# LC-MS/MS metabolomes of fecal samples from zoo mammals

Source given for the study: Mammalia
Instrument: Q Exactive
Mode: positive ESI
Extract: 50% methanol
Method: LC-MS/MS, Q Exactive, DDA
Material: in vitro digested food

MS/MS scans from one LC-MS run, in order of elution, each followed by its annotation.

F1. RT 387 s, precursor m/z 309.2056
67.054:6[C5H7+] 69.070:6[C5H9+] 81.070:23[C6H9+] 91.054:6[C7H7+] 93.070:8[C7H9+] 95.085:9[C7H11+] 97.101:17[C7H13+] 107.086:6[C8H11+] 109.101:8[C8H13+] 121.101:8[C9H13+] 125.096:19[C8H13O+] 189.111:6[C9H17O4+] 203.895:9 220.907:25 221.907:46 222.905:10 244.922:18 245.071:6 273.184:21[C18H25O2+ (2 H2O lost)] 286.918:6 291.195:100[C18H27O3+ (H2O lost)] 292.199:8
Result: Composition C18H29O4+; not identified further.

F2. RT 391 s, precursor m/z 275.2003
81.070:11[C6H9+] 93.070:11[C7H9+] 95.086:13[C7H11+] 105.070:14[C8H9+] 107.085:11[C8H11+] 109.065:6[C7H9O+] 109.101:8[C8H13+] 119.086:13[C9H11+] 121.065:7[C8H9O+] 121.101:9[C9H13+] 131.086:10[C10H11+] 133.101:21[C10H13+] 135.117:13[C10H15+] 145.101:10[C11H13+] 147.117:17[C11H15+] 159.117:10[C12H15+] 161.132:9[C12H17+] 175.147:6[C13H19+] 215.180:7[C16H23+ (C2H4O2 lost)] 239.179:7[C18H23+ (2 H2O lost)] 257.190:18[C18H25O+ (H2O lost)] 275.200:100[C18H27O2+ precursor]
Result: Composition C18H27O2+; not identified further.

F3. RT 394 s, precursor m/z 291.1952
67.054:18[C5H7+] 81.070:52[C6H9+] 83.085:17[C6H11+] 91.054:19[C7H7+] 93.070:35[C7H9+] 95.086:36[C7H11+] 105.070:23[C8H9+] 107.085:36[C8H11+] 109.101:21[C8H13+] 119.085:22[C9H11+] 121.065:20[C8H9O+] 121.101:25[C9H13+] 131.085:26[C10H11+] 133.101:33[C10H13+] 135.080:25[C9H11O+] 145.101:20[C11H13+] 147.080:19[C10H11O+] 149.096:25[C10H13O+] 161.096:23[C11H13O+] 245.190:18[C17H25O+ (CH2O2 lost)] 273.185:90[C18H25O2+ (H2O lost)] 291.195:100[C18H27O3+ precursor]
Result: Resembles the [M+H-2H2O]+ spectrum of FA 18:2;O3 (m/z 293.2111); the precursor differs by -H2. (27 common, 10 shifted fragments) That gives C18H27O3+. The formula is firmer than the structure.

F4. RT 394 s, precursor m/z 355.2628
81.070:5[C6H9+] 95.086:6[C7H11+] 101.060:5[C5H9O2+] 105.070:5[C8H9+] 107.085:8[C8H11+] 119.085:5[C9H11+] 133.101:5[C10H13+] 135.117:6[C10H15+] 145.101:8[C11H13+] 147.117:7[C11H15+] 159.117:8[C12H15+] 161.133:7[C12H17+] 199.148:9[C15H19+] 213.163:14[C16H21+] 227.142:5[C16H19O+] 227.178:6 245.154:10[C16H21O2+] 247.169:5[C16H23O2+] 273.184:5[C18H25O2+ (C6H10 lost)] 308.900:8 337.252:7[C24H33O+ (H2O lost)] 355.263:100[C24H35O2+ precursor]
Result: Composition C24H35O2+; not identified further.

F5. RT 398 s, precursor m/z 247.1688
55.055:9[C4H7+] 81.070:13[C6H9+] 93.070:7[C7H9+] 95.086:11[C7H11+] 101.060:15[C5H9O2+] 105.070:16[C8H9+] 107.085:9[C8H11+] 119.085:35[C9H11+] 131.085:8[C10H11+] 133.101:35[C10H13+] 145.101:13[C11H13+] 147.117:18[C11H15+] 159.117:9[C12H15+ (C4H8O2 lost)] 169.101:11[C13H13+ (C3H10O2 lost)] 173.096:7[C12H13O+ (C4H10O lost)] 185.132:13[C14H17+ (C2H6O2 lost)] 187.112:9[C13H15O+ (C3H8O lost)] 187.148:57[C14H19+ (C2H4O2 lost)] 201.163:8[C15H21+ (CH2O2 lost)] 211.148:28[C16H19+ (2 H2O lost)] 229.159:25[C16H21O+ (H2O lost)] 247.169:100[C16H23O2+ precursor]
Result: Composition C16H23O2+; not identified further.
